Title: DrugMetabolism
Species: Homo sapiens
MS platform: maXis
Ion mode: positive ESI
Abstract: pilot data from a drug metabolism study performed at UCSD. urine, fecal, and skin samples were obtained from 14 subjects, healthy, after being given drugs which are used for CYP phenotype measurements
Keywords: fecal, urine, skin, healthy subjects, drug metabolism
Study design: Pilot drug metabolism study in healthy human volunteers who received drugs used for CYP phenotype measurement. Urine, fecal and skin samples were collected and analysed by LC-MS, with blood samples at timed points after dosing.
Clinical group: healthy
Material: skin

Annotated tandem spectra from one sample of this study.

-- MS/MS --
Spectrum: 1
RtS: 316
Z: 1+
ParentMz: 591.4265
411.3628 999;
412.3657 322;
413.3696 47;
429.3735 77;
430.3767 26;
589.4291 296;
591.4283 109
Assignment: C35H59O7+; most likely C35H58O7 as [M+H]+. No structure assigned.
Fragment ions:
  m/z 411.3628 C29H47O+ (C6H12O6 lost)
  m/z 429.3735 C29H49O2+ (C6H10O5 lost)
  m/z 591.4283 C35H59O7+ precursor
Ranked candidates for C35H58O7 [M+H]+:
  CCC(CCC(C)C1CCC2C3C(=O)C=C4CC(OC5OC(CO)C(O)C(O)C5O)CCC4(C)C3CCC12C)C(C)C 0.47
  not listed 0.53

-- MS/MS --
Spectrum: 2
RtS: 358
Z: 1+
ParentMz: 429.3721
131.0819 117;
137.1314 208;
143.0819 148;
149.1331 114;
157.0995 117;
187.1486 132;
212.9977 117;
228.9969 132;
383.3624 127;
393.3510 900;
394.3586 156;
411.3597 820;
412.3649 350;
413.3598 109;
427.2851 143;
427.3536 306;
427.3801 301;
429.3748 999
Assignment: Ion formula C29H49O2+; adduct and structure open.
Fragment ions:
  m/z 137.1314 C10H17+
  m/z 149.1331 C11H17+
  m/z 157.0995 C12H13+
  m/z 187.1486 C14H19+
  m/z 383.3624 C28H47+ (CH2O2 lost)
  m/z 393.3510 C29H45+ (2 H2O lost)
  m/z 411.3597 C29H47O+ (H2O lost)
  m/z 429.3748 C29H49O2+ precursor

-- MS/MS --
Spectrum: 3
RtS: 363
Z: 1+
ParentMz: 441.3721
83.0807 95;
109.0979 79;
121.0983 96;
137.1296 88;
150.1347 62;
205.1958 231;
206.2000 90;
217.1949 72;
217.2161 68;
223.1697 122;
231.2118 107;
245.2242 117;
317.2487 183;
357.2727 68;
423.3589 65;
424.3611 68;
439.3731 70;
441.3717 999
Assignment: Ion formula C30H49O2+; adduct and structure open.
Fragment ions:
  m/z 205.1958 C15H25+
  m/z 217.1949 C16H25+
  m/z 217.2161 C13H29O2+
  m/z 223.1697 C14H23O2+
  m/z 231.2118 C17H27+
  m/z 245.2242 C18H29+ (C12H20O2 lost)
  m/z 317.2487 C21H33O2+ (C9H16 lost)
  m/z 423.3589 C30H47O+ (H2O lost)
  m/z 441.3717 C30H49O2+ precursor

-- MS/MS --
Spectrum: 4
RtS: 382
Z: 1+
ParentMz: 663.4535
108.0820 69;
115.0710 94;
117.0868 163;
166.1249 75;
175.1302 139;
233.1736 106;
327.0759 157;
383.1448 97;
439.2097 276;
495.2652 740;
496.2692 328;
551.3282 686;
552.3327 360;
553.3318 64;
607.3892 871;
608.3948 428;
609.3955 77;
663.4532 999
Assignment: [M+H]+ of C42H63O4P. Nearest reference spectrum Tris(2,4-di-tert-butylphenyl)phosphate, CC(C)(C)c1ccc(OP(=O)(Oc2ccc(C(C)(C)C)cc2C(C)(C)C)Oc2ccc(C(C)(C)C)cc2C(C)(C)C)c(C(C)(C)C)c1; the fit is partial, so an isomer is as likely. Class: Organic acids and derivatives > Organic phosphoric acids and derivatives.
Fragment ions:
  m/z 495.2652 C30H40O4P+ (C12H24 lost)
  m/z 551.3282 C34H48O4P+ (C8H16 lost)
  m/z 607.3892 C38H56O4P+ (C4H8 lost)
  m/z 663.4532 C42H64O4P+ precursor

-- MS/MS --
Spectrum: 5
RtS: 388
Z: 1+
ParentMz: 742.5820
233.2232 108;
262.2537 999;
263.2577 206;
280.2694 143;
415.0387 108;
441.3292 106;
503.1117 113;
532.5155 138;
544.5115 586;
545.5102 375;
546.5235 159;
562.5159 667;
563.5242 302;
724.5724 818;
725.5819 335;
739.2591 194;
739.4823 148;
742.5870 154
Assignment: C42H80NO9+; most likely C42H79NO9 as [M+H]+. No structure assigned. Class: Sphingolipids.
Fragment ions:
  m/z 233.2232 C17H29+
  m/z 262.2537 C18H32N+
  m/z 544.5115 C36H66NO2+ (C6H14O7 lost)
  m/z 546.5235 C36H68NO2+ (C6H12O7 lost)
  m/z 562.5159 C36H68NO3+ (C6H12O6 lost)
  m/z 724.5724 C42H78NO8+ (H2O lost)
  m/z 742.5870 C42H80NO9+ precursor
